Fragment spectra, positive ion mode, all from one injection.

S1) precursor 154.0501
92.049 / 3, 108.045 / 100 "C6H6NO+ loss of CH2O2", 109.048 / 12, 110.049 / 1, 110.080 / 1, 136.039 / 56 "C7H6NO2+ loss of H2O", 137.043 / 7, 154.049 / 5 "C7H8NO3+ (precursor)"
-> The ion is C7H8NO3+. Confidence 1.00. Elutes at 0.6 min.

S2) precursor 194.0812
92.023 / 16, 96.046 / 50 "C5H6NO+ loss of C5H6O2", 103.056 / 21, 107.074 / 21, 108.043 / 38 "C6H6NO+ loss of C4H6O2", 120.082 / 63 "C8H10N+ loss of C2H2O3", 123.068 / 17, 133.053 / 25, 135.040 / 16, 135.090 / 22, 136.040 / 42 "C7H6NO2+ loss of C3H6O", 136.076 / 37 "C8H10NO+ loss of C2H2O2", 148.038 / 19 "C8H6NO2+ loss of C2H6O", 148.074 / 60 "C9H10NO+ loss of CH2O2", 176.069 / 100 "C10H10NO2+ loss of H2O", 177.072 / 21, 178.063 / 18, 178.090 / 19
-> Ion C10H12NO3+, likely [M+H]+ of C10H11NO3; structure open. Confidence 0.79. Elutes at 0.6 min.

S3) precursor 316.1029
108.044 / 12 "C6H6NO+", 110.059 / 11 "C6H8NO+", 134.062 / 10, 135.029 / 10 "C4H7O5+", 136.040 / 100 "C7H6NO2+", 137.041 / 9, 146.061 / 9 "C9H8NO+", 148.038 / 17 "C8H6NO2+", 154.051 / 56 "C7H8NO3+", 160.040 / 19 "C9H6NO2+", 162.056 / 17 "C9H8NO2+", 164.032 / 11 "C8H6NO3+", 166.049 / 18 "C8H8NO3+", 178.049 / 30 "C9H8NO3+", 190.051 / 22 "C10H8NO3+", 196.063 / 14, 216.066 / 10 "C12H10NO3+", 298.092 / 15 "C13H16NO7+ loss of H2O"
-> Ion C13H18NO8+, likely [M+H]+ of C13H17NO8; structure open. Confidence 0.96. Elutes at 0.6 min.
Chance of each structure for C13H17NO8 [M+H]+: O=C(O)c1cc(NC2OC(CO)C(O)C(O)C2O)ccc1O 0.18; O=C(O)c1cccc(O)c1NC1OC(CO)C(O)C(O)C1O (in silico) 0.04; none of these 0.78

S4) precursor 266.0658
111.089 / 8, 121.089 / 9, 122.071 / 100, 123.074 / 12, 133.075 / 7, 134.058 / 7 "C8H8NO+", 136.039 / 8 "C7H6NO2+", 137.045 / 8, 144.048 / 62, 145.048 / 9, 148.041 / 8, 161.079 / 7, 166.086 / 8 "C9H12NO2+ loss of C3O4", 167.089 / 7, 169.096 / 7, 188.074 / 8, 190.088 / 9, 248.054 / 14 "C12H10NO5+ loss of H2O"
-> The ion is C12H12NO6+. Another ion of the same compound would help confirm this. Confidence 0.92. Elutes at 0.7 min.

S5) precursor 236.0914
103.056 / 29 "C8H7+", 120.081 / 60 "C8H10N+", 132.044 / 23 "C8H6NO+", 133.047 / 23 "C5H9O4+", 134.024 / 27 "C7H4NO2+", 134.060 / 33 "C8H8NO+", 137.109 / 25, 138.055 / 21 "C7H8NO2+ loss of C5H6O2", 146.056 / 21, 146.093 / 29, 150.058 / 26, 164.070 / 22 "C9H10NO2+ loss of C3H4O2", 178.084 / 23 "C10H12NO2+ loss of C2H2O2", 192.102 / 51 "C11H14NO2+ loss of CO2", 202.086 / 49, 204.065 / 100 "C11H10NO3+ loss of CH4O", 218.081 / 43 "C12H12NO3+ loss of H2O", 220.095 / 46
-> Ion formula probably C12H14NO4+. Confidence 0.83. Elutes at 0.7 min.

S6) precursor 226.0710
106.065 / 19 "C7H8N+", 107.038 / 14, 118.065 / 8 "C8H8N+", 119.082 / 7, 120.042 / 7, 126.055 / 9 "C6H8NO2+", 134.059 / 22 "C8H8NO+ loss of C2H4O4", 135.031 / 100, 136.038 / 18 "C7H6NO2+ loss of C3H6O3", 136.078 / 8, 148.037 / 14 "C8H6NO2+ loss of C2H6O3", 153.042 / 30, 161.108 / 8, 162.055 / 55 "C9H8NO2+ loss of CH2O2 + H2O", 167.080 / 6, 180.064 / 14 "C9H10NO3+ loss of CH2O2", 190.084 / 14, 192.067 / 6
-> Ion C10H12NO5+, likely [M+H]+ of C10H11NO5; structure open. Likely class: Carboxylic acids and derivatives. Confidence 0.94. Elutes at 0.7 min.
Chance of each structure for C10H11NO5 [M+H]+: CC(Nc1c(O)cccc1C(=O)O)C(=O)O 0.18; CC(Nc1cc(C(=O)O)ccc1O)C(=O)O 0.08; 5-[[(1S)-1-carboxyethyl]amino]-2-hydroxybenzoic acid, CC(Nc1ccc(O)c(C(=O)O)c1)C(=O)O 0.05; none of these 0.69

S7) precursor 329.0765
148.039 / 5 "C8H6NO2+", 193.079 / 3, 196.037 / 5, 209.069 / 3, 221.068 / 3, 224.034 / 4, 237.069 / 3, 249.066 / 17 "C15H9N2O2+ loss of CH4O4", 250.067 / 4, 265.059 / 20 "C15H9N2O3+ loss of CH2O2 + H2O", 267.070 / 3, 283.074 / 3, 293.055 / 100 "C16H9N2O4+ loss of 2 H2O", 294.058 / 17, 295.061 / 5, 311.066 / 50 "C16H11N2O5+ loss of H2O", 312.071 / 6, 329.073 / 3 "C16H13N2O6+ (precursor)"
-> Ion C16H13N2O6+, likely [M+H]+ of C16H12N2O6; structure open. Confidence 0.97. Elutes at 0.8 min.
Chance of each structure for C16H12N2O6 [M+H]+: Actinocin, Cc1c2oc3c(C)ccc(C(=O)O)c3nc-2c(C(=O)O)c(N)c1=O 0.11; none of these 0.89

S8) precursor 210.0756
107.037 / 11, 116.049 / 22 "C8H6N+ loss of C2H6O4", 118.064 / 22 "C8H8N+ loss of C2H4O4", 120.081 / 15 "C8H10N+ loss of C2H2O4", 135.030 / 34, 144.044 / 84 "C9H6NO+ loss of CH6O3", 145.048 / 20, 146.060 / 34 "C9H8NO+ loss of CH2O2 + H2O", 148.038 / 28 "C8H6NO2+ loss of C2H6O2", 148.073 / 10, 153.042 / 11, 162.055 / 100 "C9H8NO2+ loss of CH4O2", 163.059 / 14, 164.072 / 11, 174.053 / 30 "C10H8NO2+ loss of 2 H2O", 175.058 / 10, 176.072 / 12, 194.088 / 9
-> Ion formula probably C10H12NO4+. Confidence 0.78. Elutes at 1.0 min.

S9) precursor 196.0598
97.106 / 11, 107.044 / 19, 108.044 / 78 "C6H6NO+ loss of C3H4O3", 110.059 / 13 "C6H8NO+ loss of C3H2O3", 117.066 / 11, 121.073 / 17, 136.038 / 100 "C7H6NO2+ loss of C2H4O2", 138.034 / 11, 140.045 / 17, 149.056 / 17, 152.075 / 15, 153.050 / 14, 153.102 / 16, 158.068 / 13, 162.017 / 14, 177.057 / 25, 178.049 / 29 "C9H8NO3+ loss of H2O", 179.051 / 12
-> Ion C9H10NO4+, likely [M+H]+ of C9H9NO4; structure open. Confidence 0.93. Elutes at 1.2 min.
Chance of each structure for C9H9NO4 [M+H]+: N-Acetyl Mesalazine, CC(=O)Nc1ccc(O)c(C(=O)O)c1 0.35; 4-acetamidosalicylic acid, CC(=O)Nc1ccc(C(=O)O)c(O)c1 0.08; none of these 0.57

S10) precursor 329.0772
192.071 / 3, 196.038 / 2, 209.071 / 3, 221.071 / 2, 224.034 / 3, 237.065 / 3, 249.065 / 18 "C15H9N2O2+ loss of CH4O4", 250.071 / 3, 265.060 / 21 "C15H9N2O3+ loss of CH2O2 + H2O", 266.063 / 3, 267.075 / 2, 283.070 / 2, 293.056 / 100 "C16H9N2O4+ loss of 2 H2O", 294.058 / 15, 295.062 / 4, 311.066 / 47 "C16H11N2O5+ loss of H2O", 312.071 / 7, 329.078 / 2 "C16H13N2O6+ (precursor)"
-> Ion C16H13N2O6+, likely [M+H]+ of C16H12N2O6; structure open. Confidence 0.98. Elutes at 1.3 min.
Chance of each structure for C16H12N2O6 [M+H]+: Actinocin, Cc1c2oc3c(C)ccc(C(=O)O)c3nc-2c(C(=O)O)c(N)c1=O 0.11; none of these 0.89

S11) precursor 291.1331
110.061 / 21 "C6H8NO+", 120.043 / 30 "C7H6NO+", 136.074 / 53 "C8H10NO+", 137.061 / 17 "C8H9O2+", 146.062 / 16, 164.071 / 58 "C9H10NO2+", 199.087 / 21 "C12H11N2O+ loss of C3H8O3", 205.990 / 30, 213.104 / 22, 214.083 / 22, 218.104 / 36, 227.116 / 39 "C14H15N2O+ loss of CH2O2 + H2O", 228.102 / 44 "C14H14NO2+ loss of CH5NO2", 229.129 / 20, 273.121 / 84 "C15H17N2O3+ loss of H2O", 274.107 / 79 "C15H16NO4+ loss of NH3", 275.115 / 20, 291.135 / 100 "C15H19N2O4+ (precursor)"
-> Ion formula probably C15H19N2O4+. Confidence 0.83. Elutes at 1.3 min.

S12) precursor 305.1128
96.080 / 3, 106.063 / 3, 122.058 / 3, 123.067 / 3, 124.076 / 8 "C7H10NO+", 134.059 / 100 "C8H8NO+", 135.063 / 10, 152.070 / 90 "C8H10NO2+", 153.073 / 8, 178.050 / 2, 196.072 / 2, 199.084 / 3, 215.118 / 4, 227.117 / 3, 255.116 / 3, 273.122 / 5, 274.129 / 4, 287.067 / 2
-> Ion C15H17N2O5+, likely [M+H]+ of C15H16N2O5; structure open. Likely class: Pyridines and derivatives. Confidence 0.93. Elutes at 1.4 min.

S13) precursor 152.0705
70.996 / 7, 94.067 / 6, 107.036 / 6, 108.045 / 100 "C6H6NO+ loss of C2H4O", 109.046 / 12, 110.034 / 7, 115.055 / 7, 124.073 / 7 "C7H10NO+ loss of CO", 125.081 / 6, 125.936 / 7, 130.013 / 7, 132.038 / 7, 134.059 / 28 "C8H8NO+ loss of H2O", 135.032 / 8, 135.061 / 7, 136.038 / 49 "C7H6NO2+ loss of CH4", 137.038 / 6, 152.070 / 20 "C8H10NO2+ (precursor)"
-> The ion is C8H10NO2+. Confidence 1.00. Elutes at 1.4 min.

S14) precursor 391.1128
108.044 / 3, 110.060 / 1, 136.039 / 30 "C7H6NO2+", 137.042 / 2, 152.070 / 4 "C8H10NO2+", 154.049 / 1, 178.050 / 100 "C9H8NO3+", 179.053 / 9, 196.061 / 94 "C9H10NO4+", 197.063 / 7, 198.065 / 1
-> The ion is C18H19N2O8+. Likely class: Benzene and substituted derivatives. Confidence 1.00. Elutes at 1.8 min.

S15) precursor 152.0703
93.055 / 5, 107.049 / 34 "C7H7O+ loss of CH3NO", 108.043 / 100 "C6H6NO+ loss of C2H4O", 110.060 / 9 "C6H8NO+ loss of C2H2O", 111.061 / 8, 123.090 / 7, 126.088 / 7, 129.979 / 9, 136.038 / 34 "C7H6NO2+ loss of CH4", 136.070 / 8, 137.057 / 10, 137.847 / 6
-> Ion C8H10NO2+, likely [M+H]+ of C8H9NO2; structure open. Confidence 0.95. Elutes at 1.9 min.

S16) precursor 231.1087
117.055 / 6 "C5H9O3+", 118.063 / 8, 130.061 / 23 "C4H8N3O2+", 131.068 / 6, 143.070 / 63, 144.076 / 15 "C5H10N3O2+ loss of C3H5NO2", 145.085 / 6, 146.057 / 14, 154.062 / 18 "C6H8N3O2+ loss of C2H7NO2", 156.078 / 21, 157.086 / 17, 158.094 / 100, 159.098 / 24, 167.070 / 8, 168.077 / 33 "C7H10N3O2+ loss of CH5NO2", 169.084 / 14, 188.067 / 9 "C6H10N3O4+ loss of C2H5N", 214.083 / 6 "C8H12N3O4+ loss of NH3"
-> Formula only (level 4): ion C8H15N4O4+; adduct uncertain. Elutes at 2.1 min.

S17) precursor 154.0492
64.886 / 10, 89.036 / 7, 94.063 / 8, 107.052 / 28, 108.044 / 100 "C6H6NO+ loss of CH2O2", 109.043 / 15, 110.057 / 6, 113.964 / 16, 116.928 / 6, 124.056 / 6, 135.028 / 8, 136.039 / 53 "C7H6NO2+ loss of H2O", 136.065 / 7, 137.041 / 8, 137.059 / 8, 144.075 / 7, 149.965 / 6, 152.002 / 15
-> Ion C7H8NO3+, likely [M+H]+ of C7H7NO3; structure open. Confidence 0.91. Elutes at 2.5 min.
Chance of each structure for C7H7NO3 [M+H]+: 3-Hydroxyanthranilic acid, Nc1c(O)cccc1C(=O)O 0.13; O=C1C=CC(CO)=CC1=NO 0.03; none of these 0.84

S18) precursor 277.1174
136.040 / 21 "C7H6NO2+", 136.074 / 16 "C8H10NO+", 147.092 / 22 "C9H11N2+", 149.022 / 28 "C8H5O3+", 159.077 / 21 "C6H11N2O3+", 160.077 / 17 "C10H10NO+", 162.051 / 17, 180.106 / 23, 186.095 / 16, 200.069 / 22 "C12H10NO2+ loss of C2H7NO2", 201.102 / 23 "C12H13N2O+ loss of C2H4O3", 202.110 / 20, 231.112 / 21 "C13H15N2O2+ loss of CH2O2", 232.134 / 20, 258.082 / 16, 259.106 / 100 "C14H15N2O3+ loss of H2O", 260.115 / 16, 275.145 / 17
-> Ion C14H17N2O4+, likely [M+H]+ of C14H16N2O4; structure open. Confidence 0.80. Elutes at 2.5 min.

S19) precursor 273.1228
103.053 / 10 "C8H7+", 108.044 / 9 "C6H6NO+", 108.079 / 13 "C7H10N+", 136.039 / 12 "C7H6NO2+", 199.084 / 14, 200.089 / 15, 201.097 / 10, 202.109 / 11, 212.093 / 10, 213.101 / 62 "C13H13N2O+ loss of C2H4O2", 214.109 / 100, 215.113 / 21, 228.124 / 10, 255.112 / 47 "C15H15N2O2+ loss of H2O", 256.117 / 12, 257.089 / 10 "C14H13N2O3+ loss of CH4", 271.162 / 26, 273.122 / 84 "C15H17N2O3+ (precursor)"
-> Ion formula probably C15H17N2O3+. Confidence 0.79. Elutes at 2.7 min.

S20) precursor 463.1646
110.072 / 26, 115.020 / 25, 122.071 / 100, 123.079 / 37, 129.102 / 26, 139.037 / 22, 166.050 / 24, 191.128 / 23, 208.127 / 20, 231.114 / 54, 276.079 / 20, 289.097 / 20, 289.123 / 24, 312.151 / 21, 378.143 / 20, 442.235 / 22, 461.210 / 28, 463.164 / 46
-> Not annotated. Elutes at 2.8 min.

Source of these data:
Organism: Homo sapiens
Instrument: maXis
Study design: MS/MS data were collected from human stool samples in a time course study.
Method: maXis instrument, MS/MS
Material: stool
Study: Human Stool Study from Human Stool
Tags: Human, Time Course, Stool
MassIVE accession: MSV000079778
